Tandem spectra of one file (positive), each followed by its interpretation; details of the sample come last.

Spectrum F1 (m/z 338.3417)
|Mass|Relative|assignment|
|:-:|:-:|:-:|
|55.055|18|C4H7+|
|57.070|63|C4H9+|
|67.054|18|C5H7+|
|69.070|73|C5H9+|
|71.086|52|C5H11+|
|81.070|50|C6H9+|
|83.086|100|C6H11+|
|85.101|32|C6H13+|
|95.086|56|C7H11+|
|97.065|21|C6H9O+|
|97.101|95|C7H13+|
|100.076|28|C5H10NO+|
|107.086|20|C8H11+|
|109.101|42|C8H13+|
|111.081|26|C7H11O+|
|111.117|53|C8H15+|
|114.092|40|C6H12NO+|
|121.101|36|C9H13+|
|123.117|22|C9H15+|
|125.096|21|C8H13O+|
|125.133|18|C9H17+|
|128.107|25|C7H14NO+|
|135.117|45|C10H15+|
|149.133|36|C11H17+ loss of C11H27NO|
|163.148|22|C12H19+ loss of C10H25NO|
|303.305|38|C22H39+ loss of H2O + NH3|
|321.315|27|C22H41O+ loss of NH3|
|338.342|53|C22H44NO+ (precursor)|
Assignment: Composition C22H44NO+; not identified further. Class: Fatty Acyls. May be an in-source fragment. Retention time: 1414 s.

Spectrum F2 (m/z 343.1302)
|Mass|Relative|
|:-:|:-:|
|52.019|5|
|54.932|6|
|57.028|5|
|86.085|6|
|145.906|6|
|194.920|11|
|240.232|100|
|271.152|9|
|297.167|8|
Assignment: No confident match or formula. Retention time: 1417 s.

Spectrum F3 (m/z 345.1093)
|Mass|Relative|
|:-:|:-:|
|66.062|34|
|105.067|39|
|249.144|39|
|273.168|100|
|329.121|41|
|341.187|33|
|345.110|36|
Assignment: Unassigned. Retention time: 1395 s.

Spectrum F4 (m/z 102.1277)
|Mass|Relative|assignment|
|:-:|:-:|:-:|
|56.050|2||
|58.065|18|C3H8N+ loss of C3H8|
|60.081|1||
|72.081|3|C4H10N+ loss of C2H6|
|74.024|4||
|74.060|6||
|74.097|16|C4H12N+ loss of C2H4|
|81.044|1||
|84.045|1||
|84.081|1||
|91.069|1||
|93.943|1||
|102.128|100|C6H16N+ (precursor)|
Assignment: Ion C6H16N+, likely [M+H]+ of C6H15N; structure open. Retention time: 1419 s.
Chance of each structure for C6H15N [M+H]+: Triethylamine, CCN(CC)CC (55%); hexylamine, CCCCCCN (4%); something else (41%)

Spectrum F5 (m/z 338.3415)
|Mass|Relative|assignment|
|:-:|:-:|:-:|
|57.070|70|C4H9+|
|69.070|69|C5H9+|
|71.086|49|C5H11+|
|81.070|48|C6H9+|
|83.086|96|C6H11+|
|85.101|31|C6H13+|
|95.086|55|C7H11+|
|97.065|21|C6H9O+|
|97.101|100|C7H13+|
|100.076|31|C5H10NO+|
|107.086|21|C8H11+|
|109.101|42|C8H13+|
|111.081|23|C7H11O+|
|111.117|57|C8H15+|
|114.092|37|C6H12NO+|
|121.101|35|C9H13+|
|123.117|24|C9H15+|
|125.096|23|C8H13O+|
|125.133|19|C9H17+|
|128.107|22|C7H14NO+|
|135.117|47|C10H15+|
|139.112|20|C9H15O+ loss of C13H29N|
|149.133|35|C11H17+ loss of C11H27NO|
|163.148|24|C12H19+ loss of C10H25NO|
|177.164|19|C13H21+ loss of C9H23NO|
|303.305|39|C22H39+ loss of H2O + NH3|
|321.315|34|C22H41O+ loss of NH3|
|338.342|72|C22H44NO+ (precursor)|
Assignment: Composition C22H44NO+; not identified further. May be an in-source fragment. Retention time: 1403 s.

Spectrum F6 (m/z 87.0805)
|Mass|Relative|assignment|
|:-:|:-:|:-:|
|53.039|2||
|55.055|100|C4H7+ loss of CH4O|
|57.070|2||
|59.049|2||
|69.070|5|C5H9+ loss of H2O|
|70.065|3||
|87.081|50|C5H11O+ (precursor)|
Assignment: Ion C5H11O+, likely [M+H]+ of C5H10O; structure open. Retention time: 1401 s.
Chance of each structure for C5H10O [M+H]+: Pentanal, CCCCC=O (6%); 2-Pentanone, CCCC(C)=O (5%); Isovaleraldehyde, CC(C)CC=O (5%); something else (84%)

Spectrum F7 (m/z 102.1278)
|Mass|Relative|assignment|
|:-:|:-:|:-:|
|56.050|1||
|58.065|13|C3H8N+ loss of C3H8|
|72.081|2|C4H10N+ loss of C2H6|
|74.024|5||
|74.060|4||
|74.097|14|C4H12N+ loss of C2H4|
|84.045|1||
|102.128|100|C6H16N+ (precursor)|
Assignment: Ion C6H16N+, likely [M+H]+ of C6H15N; structure open. Class: Organonitrogen compounds. Retention time: 1402 s.
Chance of each structure for C6H15N [M+H]+: Triethylamine, CCN(CC)CC (56%); hexylamine, CCCCCCN (4%); something else (40%)

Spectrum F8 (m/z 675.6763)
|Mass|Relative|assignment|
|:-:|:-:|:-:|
|55.054|14|C4H7+|
|57.070|51|C4H9+|
|69.070|52|C5H9+|
|71.086|38|C5H11+|
|81.070|41|C6H9+|
|83.086|78|C6H11+|
|85.101|25|C6H13+|
|95.086|57|C7H11+|
|97.065|19|C6H9O+|
|97.101|81|C7H13+|
|100.076|21|C5H10NO+|
|109.101|42|C8H13+|
|111.081|26|C7H11O+|
|111.117|53|C8H15+|
|114.092|33|C6H12NO+|
|121.101|31|C9H13+|
|123.117|26|C9H15+|
|125.096|19|C8H13O+|
|125.133|22|C9H17+|
|128.107|21|C7H14NO+|
|135.117|46|C10H15+|
|142.123|16|C8H16NO+|
|149.133|33|C11H17+|
|156.139|15|C9H18NO+|
|163.148|21|C12H19+|
|303.305|60|C22H39+|
|321.315|55|C22H41O+|
|338.342|100|C22H44NO+|
Assignment: Composition C44H87N2O2+; not identified further. Retention time: 1418 s.

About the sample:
Acquired on: Q Exactive HF
Method: LC-HRMS Q Exactive HF, positive mode
Material: river surface water
Extract: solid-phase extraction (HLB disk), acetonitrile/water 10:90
Setting: river, Luxembourg monitoring
Dataset: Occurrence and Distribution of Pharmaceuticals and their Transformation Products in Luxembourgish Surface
